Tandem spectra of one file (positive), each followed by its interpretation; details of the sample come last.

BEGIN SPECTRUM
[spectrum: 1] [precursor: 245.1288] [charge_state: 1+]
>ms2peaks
	86.0966 Th, 0.431 [C5H12N+ (loss of C9H5NO2)]
	183.0660 Th, 0.021
	183.0915 Th, 0.028 [C12H11N2+ (loss of C2H6O2)]
	199.0869 Th, 0.037 [C12H11N2O+ (loss of C2H6O)]
	201.1021 Th, 0.049 [C12H13N2O+ (loss of C2H4O)]
	227.0491 Th, 0.013
	227.0816 Th, 0.147
	227.1166 Th, 0.020
	245.1295 Th, 1.000 [C14H17N2O2+ (precursor)]
END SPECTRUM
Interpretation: Composition C14H17N2O2+; not identified further. May be an in-source fragment. Observed at 195 s.

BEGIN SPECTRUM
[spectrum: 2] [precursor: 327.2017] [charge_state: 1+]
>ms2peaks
	89.0598 Th, 1.000 [C4H9O2+]
	133.0859 Th, 0.583 [C6H13O3+ (loss of C8H18O5)]
	177.1122 Th, 0.116 [C8H17O4+ (loss of C6H14O4)]
	327.2028 Th, 0.086 [C14H31O8+ (precursor)]
END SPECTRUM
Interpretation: Composition C14H31O8+; not identified further. Observed at 198 s.

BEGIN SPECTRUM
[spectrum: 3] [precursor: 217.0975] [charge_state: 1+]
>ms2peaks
	86.0967 Th, 0.017
	93.0698 Th, 0.011
	94.0523 Th, 0.012
	111.0803 Th, 0.012
	122.0601 Th, 0.012
	134.0599 Th, 0.032 [C8H8NO+ (loss of C4H5NO)]
	139.0752 Th, 0.011
	146.0599 Th, 0.012
	155.0705 Th, 0.015
	157.0493 Th, 0.010
	157.1013 Th, 0.012
	158.0602 Th, 0.036 [C10H8NO+ (loss of C2H5NO)]
	170.9550 Th, 0.019
	171.0926 Th, 0.016 [C11H11N2+ (loss of CH2O2)]
	171.1170 Th, 0.010
	172.9711 Th, 0.046
	175.0863 Th, 0.010
	189.1023 Th, 0.340 [C11H13N2O+ (loss of CO)]
	198.9501 Th, 0.170
	199.0863 Th, 0.033 [C12H11N2O+ (loss of H2O)]
	217.0972 Th, 1.000 [C12H13N2O2+ (precursor)]
END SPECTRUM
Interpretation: Composition C12H13N2O2+; not identified further. Observed at 199 s.

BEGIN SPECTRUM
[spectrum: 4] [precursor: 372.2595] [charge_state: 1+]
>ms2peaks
	89.0598 Th, 1.000 [C4H9O2+]
	133.0860 Th, 0.981 [C6H13O3+]
	177.1123 Th, 0.296 [C8H17O4+ (loss of C8H21NO4)]
	221.1388 Th, 0.054
	228.1015 Th, 0.030
	239.1493 Th, 0.078 [C10H23O6+ (loss of C6H15NO2)]
	283.1755 Th, 0.071 [C12H27O7+ (loss of C4H11NO)]
	291.1230 Th, 0.033
	309.1354 Th, 0.031
	319.1179 Th, 0.045
	327.2017 Th, 0.946 [C14H31O8+ (loss of C2H7N)]
	328.1635 Th, 0.035
	337.0907 Th, 0.035
	337.1291 Th, 0.082
	354.1398 Th, 0.035
	355.1399 Th, 0.043
	372.2607 Th, 0.077 [C16H38NO8+ (precursor)]
END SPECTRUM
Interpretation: Likely formula C16H34O8 ([M+NH4]+, ion C16H38NO8+). Observed at 200 s.
Chance of each structure for C16H34O8 [M+NH4]+: CCOCCOCCOCCOCCOCCOCCOCCO: 0.20 | none of these: 0.80

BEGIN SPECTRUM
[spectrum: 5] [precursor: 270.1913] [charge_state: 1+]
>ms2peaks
	89.0598 Th, 0.690 [C4H9O2+ (loss of C7H19NO4)]
	103.0754 Th, 1.000 [C5H11O2+ (piece *CCOCCOC)]
	133.0859 Th, 0.491 [C6H13O3+ (loss of C5H15NO3)]
	136.0755 Th, 0.047
	147.1016 Th, 0.333 [C7H15O3+ (piece *CCOCCOCCOC)]
	165.1123 Th, 0.036
	177.1122 Th, 0.103 [C8H17O4+ (loss of C3H11NO2)]
	205.0708 Th, 0.103
	209.1390 Th, 0.042 [C9H21O5+ (loss of C2H7NO)]
	234.0224 Th, 0.031
	252.1030 Th, 0.113
	253.1647 Th, 0.789 [C11H25O6+ (loss of NH3)]
END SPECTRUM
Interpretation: C11H24O6, seen as [M+NH4]+; assigned to 2,5,8,11,14-Pentaoxahexadecan-16-ol, COCCOCCOCCOCCOCCO. Likely class: Organooxygen compounds. Observed at 200 s.
Chance of each structure for C11H24O6 [M+NH4]+: 2,5,8,11,14-Pentaoxahexadecan-16-ol, COCCOCCOCCOCCOCCO: 0.94 | none of these: 0.06

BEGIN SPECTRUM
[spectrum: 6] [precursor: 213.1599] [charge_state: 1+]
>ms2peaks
	79.0545 Th, 0.024
	81.0701 Th, 0.023
	85.0650 Th, 0.025
	87.0554 Th, 0.048 [C3H7N2O+ (loss of C8H14O)]
	93.0700 Th, 0.106 [C7H9+ (loss of C4H12N2O2)]
	95.0493 Th, 0.031 [C6H7O+ (loss of C5H14N2O)]
	95.0855 Th, 0.055 [C7H11+ (loss of C4H10N2O2)]
	99.0442 Th, 0.049 [C5H7O2+ (loss of C6H14N2)]
	107.0856 Th, 0.113 [C8H11+ (loss of C3H10N2O2)]
	109.0649 Th, 0.046 [C7H9O+ (loss of C4H12N2O)]
	109.1012 Th, 0.123 [C8H13+ (loss of C3H8N2O2)]
	111.0439 Th, 0.026
	111.0804 Th, 0.025
	121.0648 Th, 0.038 [C8H9O+ (loss of C3H12N2O)]
	121.1012 Th, 0.031
	123.0806 Th, 0.031
	124.1122 Th, 0.057 [C8H14N+ (loss of C3H7NO2)]
	125.0599 Th, 0.032 [C7H9O2+ (loss of C4H12N2)]
	125.0964 Th, 0.023
	125.1156 Th, 0.112
	135.0806 Th, 0.105 [C9H11O+ (loss of C2H10N2O)]
	135.1168 Th, 0.670 [C10H15+ (loss of CH6N2O2)]
	149.0599 Th, 0.028
	149.0962 Th, 0.070 [C10H13O+ (loss of CH8N2O)]
	153.0548 Th, 0.038
	153.0912 Th, 0.057 [C9H13O2+ (loss of C2H8N2)]
	153.1276 Th, 0.133 [C10H17O+ (loss of CH4N2O)]
	167.0704 Th, 0.044
	167.1066 Th, 0.033 [C10H15O2+ (loss of CH6N2)]
	167.1538 Th, 0.049 [C10H19N2+ (loss of CH2O2)]
	169.0503 Th, 0.025
	177.0907 Th, 0.050
	195.0639 Th, 0.021
	195.1004 Th, 0.067
	195.1492 Th, 0.274 [C11H19N2O+ (loss of H2O)]
	213.1590 Th, 1.000 [C11H21N2O2+ (precursor)]
END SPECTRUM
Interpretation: Composition C11H21N2O2+; not identified further. Observed at 201 s.

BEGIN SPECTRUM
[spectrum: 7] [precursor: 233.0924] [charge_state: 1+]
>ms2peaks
	172.0755 Th, 0.020
	177.0663 Th, 0.020
	187.1244 Th, 0.026
	215.0818 Th, 0.528 [C12H11N2O2+ (loss of H2O)]
	215.1142 Th, 0.053
	233.0922 Th, 1.000 [C12H13N2O3+ (precursor)]
END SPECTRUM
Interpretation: Composition C12H13N2O3+; not identified further. Observed at 206 s.

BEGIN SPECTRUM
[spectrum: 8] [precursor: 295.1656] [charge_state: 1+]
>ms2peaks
	93.0698 Th, 0.011 [C7H9+]
	95.0491 Th, 0.010 [C6H7O+]
	95.0854 Th, 0.010 [C7H11+]
	107.0855 Th, 0.010 [C8H11+ (loss of C7H12N2O4)]
	109.0648 Th, 0.011 [C7H9O+ (loss of C8H14N2O3)]
	119.0854 Th, 0.010 [C9H11+ (loss of C6H12N2O4)]
	123.0802 Th, 0.011
	124.0758 Th, 0.014 [C7H10NO+ (loss of C8H13NO3)]
	133.0644 Th, 0.009 [C9H9O+ (loss of C6H14N2O3)]
	136.0759 Th, 0.011 [C8H10NO+ (loss of C7H13NO3)]
	137.0598 Th, 0.010 [C8H9O2+ (loss of C7H14N2O2)]
	137.0961 Th, 0.009 [C9H13O+ (loss of C6H10N2O3)]
	138.0913 Th, 0.010 [C8H12NO+ (loss of C7H11NO3)]
	143.0861 Th, 0.009 [C11H11+ (loss of C4H12N2O4)]
	147.0806 Th, 0.012 [C10H11O+ (loss of C5H12N2O3)]
	151.0751 Th, 0.009 [C9H11O2+ (loss of C6H12N2O2)]
	161.0962 Th, 0.018 [C11H13O+ (loss of C4H10N2O3)]
	167.1265 Th, 0.015
	175.0756 Th, 0.009 [C11H11O2+ (loss of C4H12N2O2)]
	189.0914 Th, 0.016 [C12H13O2+ (loss of C3H10N2O2)]
	203.1066 Th, 0.013 [C13H15O2+ (loss of C2H8N2O2)]
	216.1259 Th, 0.010
	221.1177 Th, 0.010 [C13H17O3+ (loss of C2H6N2O)]
	227.1183 Th, 0.066 [C14H15N2O+ (loss of CH8O3)]
	231.0645 Th, 0.010
	231.1027 Th, 0.011
	232.0968 Th, 0.012 [C13H14NO3+ (loss of C2H9NO)]
	233.1658 Th, 0.010
	245.1288 Th, 0.174 [C14H17N2O2+ (loss of CH6O2)]
	249.1620 Th, 0.022
	251.1388 Th, 0.013 [C13H19N2O3+ (loss of C2H4O)]
	251.1760 Th, 0.019 [C14H23N2O2+ (loss of CO2)]
	263.1389 Th, 0.110 [C14H19N2O3+ (loss of CH4O)]
	277.1186 Th, 0.037
	277.1555 Th, 0.073 [C15H21N2O3+ (loss of H2O)]
	295.1663 Th, 1.000 [C15H23N2O4+ (precursor)]
END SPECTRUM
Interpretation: Composition C15H23N2O4+; not identified further. Observed at 210 s.

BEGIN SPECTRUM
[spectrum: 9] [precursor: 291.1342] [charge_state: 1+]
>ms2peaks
	80.0498 Th, 0.009
	81.0698 Th, 0.010
	95.0491 Th, 0.009
	116.0706 Th, 0.011 [C5H10NO2+ (loss of C10H9NO2)]
	119.0857 Th, 0.010 [C9H11+ (loss of C6H8N2O4)]
	131.0854 Th, 0.011 [C10H11+ (loss of C5H8N2O4)]
	135.0805 Th, 0.010
	139.0866 Th, 0.021 [C7H11N2O+ (loss of C8H8O3)]
	156.1020 Th, 0.011 [C8H14NO2+ (loss of C7H5NO2)]
	159.1169 Th, 0.010
	161.0963 Th, 0.010 [C11H13O+ (loss of C4H6N2O3)]
	191.0819 Th, 0.011 [C10H11N2O2+ (loss of C5H8O2)]
	203.0827 Th, 0.010
	217.0993 Th, 0.021
	228.1015 Th, 0.009
	229.1346 Th, 0.017
	231.0775 Th, 0.012
	231.1134 Th, 0.016 [C13H15N2O2+ (loss of C2H4O2)]
	245.0914 Th, 0.015 [C13H13N2O3+ (loss of C2H6O)]
	245.1285 Th, 0.105 [C14H17N2O2+ (loss of CH2O2)]
	245.1642 Th, 0.010
	246.1137 Th, 0.015
	246.1496 Th, 0.012
	247.1095 Th, 0.027
	247.1483 Th, 0.042
	255.1132 Th, 0.016 [C15H15N2O2+ (loss of 2 H2O)]
	256.0962 Th, 0.012 [C15H14NO3+ (loss of H2O + NH3)]
	259.1078 Th, 0.025 [C14H15N2O3+ (loss of CH4O)]
	263.1406 Th, 0.010
	273.0416 Th, 0.014
	273.0886 Th, 0.048
	273.1237 Th, 0.246 [C15H17N2O3+ (loss of H2O)]
	273.1590 Th, 0.034
	274.1088 Th, 0.013
	274.1441 Th, 0.015
	291.1353 Th, 1.000 [C15H19N2O4+ (precursor)]
END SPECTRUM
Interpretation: Composition C15H19N2O4+; not identified further. Observed at 212 s.

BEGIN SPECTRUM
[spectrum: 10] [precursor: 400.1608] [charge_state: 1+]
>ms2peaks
	135.0804 Th, 0.126 [C9H11O+]
	151.0750 Th, 0.101 [C9H11O2+]
	163.0756 Th, 0.128 [C10H11O2+]
	173.0962 Th, 0.106 [C12H13O+]
	187.1120 Th, 0.115 [C13H15O+]
	189.0912 Th, 0.144 [C12H13O2+]
	203.1073 Th, 0.134 [C13H15O2+ (loss of C5H11NO7)]
	213.0911 Th, 0.116 [C14H13O2+ (loss of C4H13NO7)]
	229.1227 Th, 0.116 [C15H17O2+ (loss of C3H9NO7)]
	231.1004 Th, 0.158
	245.0812 Th, 0.108
	245.1174 Th, 0.125 [C15H17O3+ (loss of C3H9NO6)]
	257.1170 Th, 0.128 [C16H17O3+ (loss of C2H9NO6)]
	259.0966 Th, 0.192 [C15H15O4+ (loss of C3H11NO5)]
	273.1122 Th, 0.223 [C16H17O4+ (loss of C2H9NO5)]
	277.1070 Th, 0.143 [C15H17O5+ (loss of C3H9NO4)]
	291.1230 Th, 0.214 [C16H19O5+ (loss of C2H7NO4)]
	301.1071 Th, 0.217 [C17H17O5+ (loss of CH9NO4)]
	301.1437 Th, 0.169
	303.1229 Th, 0.110 [C17H19O5+ (loss of CH7NO4)]
	305.1019 Th, 0.102 [C16H17O6+ (loss of C2H9NO3)]
	309.1336 Th, 0.099 [C16H21O6+ (loss of C2H5NO3)]
	312.1600 Th, 0.120
	319.1180 Th, 0.504 [C17H19O6+ (loss of CH7NO3)]
	319.1545 Th, 0.130
	323.1122 Th, 0.113 [C16H19O7+ (loss of C2H7NO2)]
	329.1023 Th, 0.116 [C18H17O6+ (loss of H9NO3)]
	329.1384 Th, 0.166
	337.1287 Th, 0.534 [C17H21O7+ (loss of CH5NO2)]
	347.1123 Th, 0.383 [C18H19O7+ (loss of 2 H2O + NH3)]
	347.1501 Th, 0.286
	365.0857 Th, 0.105
	365.1234 Th, 1.000 [C18H21O8+ (loss of H2O + NH3)]
	365.1609 Th, 0.225
	382.1329 Th, 0.126
	383.1335 Th, 0.496 [C18H23O9+ (loss of NH3)]
END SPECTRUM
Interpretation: Likely formula C18H22O9 ([M+NH4]+, ion C18H26NO9+). Observed at 213 s.

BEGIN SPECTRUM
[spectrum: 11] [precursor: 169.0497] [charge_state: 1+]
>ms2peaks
	81.0337 Th, 0.059 [C5H5O+ (loss of C3H4O3)]
	109.0285 Th, 0.295 [C6H5O2+ (loss of C2H4O2)]
	109.0648 Th, 0.037
	111.0076 Th, 0.050 [C5H3O3+ (loss of C3H6O)]
	111.0440 Th, 0.031
	126.0311 Th, 0.193 [C6H6O3+•]
	141.0546 Th, 1.000 [C7H9O3+ (loss of CO)]
	154.0262 Th, 0.039
	169.0496 Th, 0.562 [C8H9O4+ (precursor)]
END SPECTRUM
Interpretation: Likely formula C8H8O4 ([M+H]+, ion C8H9O4+). Observed at 213 s.
Chance of each structure for C8H8O4 [M+H]+: 2,6-Dimethoxyquinone, COC1=CC(=O)C=C(OC)C1=O: 0.30 | 2,5-Dimethoxy-1,4-benzoquinone, COC1=CC(=O)C(OC)=CC1=O: 0.17 | 4,5-dimethoxycyclohexa-3,5-diene-1,2-dione, COC1=CC(=O)C(=O)C=C1OC: 0.09 | 3,5-dimethoxycyclohexa-3,5-diene-1,2-dione, COC1=CC(=O)C(=O)C(OC)=C1: 0.05 | none of these: 0.39

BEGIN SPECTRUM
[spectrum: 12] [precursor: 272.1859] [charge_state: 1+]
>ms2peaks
	86.0602 Th, 0.045 [C4H8NO+ (loss of C10H18O3)]
	87.0442 Th, 0.061 [C4H7O2+ (loss of C10H19NO2)]
	98.0601 Th, 0.069 [C5H8NO+ (loss of C9H18O3)]
	101.0598 Th, 0.150 [C5H9O2+ (loss of C9H17NO2)]
	104.0707 Th, 0.063 [C4H10NO2+ (loss of C10H16O2)]
	140.1070 Th, 0.149 [C8H14NO+ (loss of C6H12O3)]
	151.0753 Th, 0.033
	168.1019 Th, 0.145 [C9H14NO2+ (loss of C5H12O2)]
	183.1000 Th, 0.057
	204.1232 Th, 1.000 [C9H18NO4+ (loss of C5H8)]
	237.1124 Th, 0.037
	254.0824 Th, 0.031
	272.1859 Th, 0.469 [C14H26NO4+ (precursor)]
END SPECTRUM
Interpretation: Tentative composition C14H26NO4+. Observed at 216 s.

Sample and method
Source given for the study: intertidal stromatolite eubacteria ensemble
Acquired on: Q Exactive
Site: S4
Setting: stromatolite barrage pool
Material: pool water (dissolved organic matter)
Method: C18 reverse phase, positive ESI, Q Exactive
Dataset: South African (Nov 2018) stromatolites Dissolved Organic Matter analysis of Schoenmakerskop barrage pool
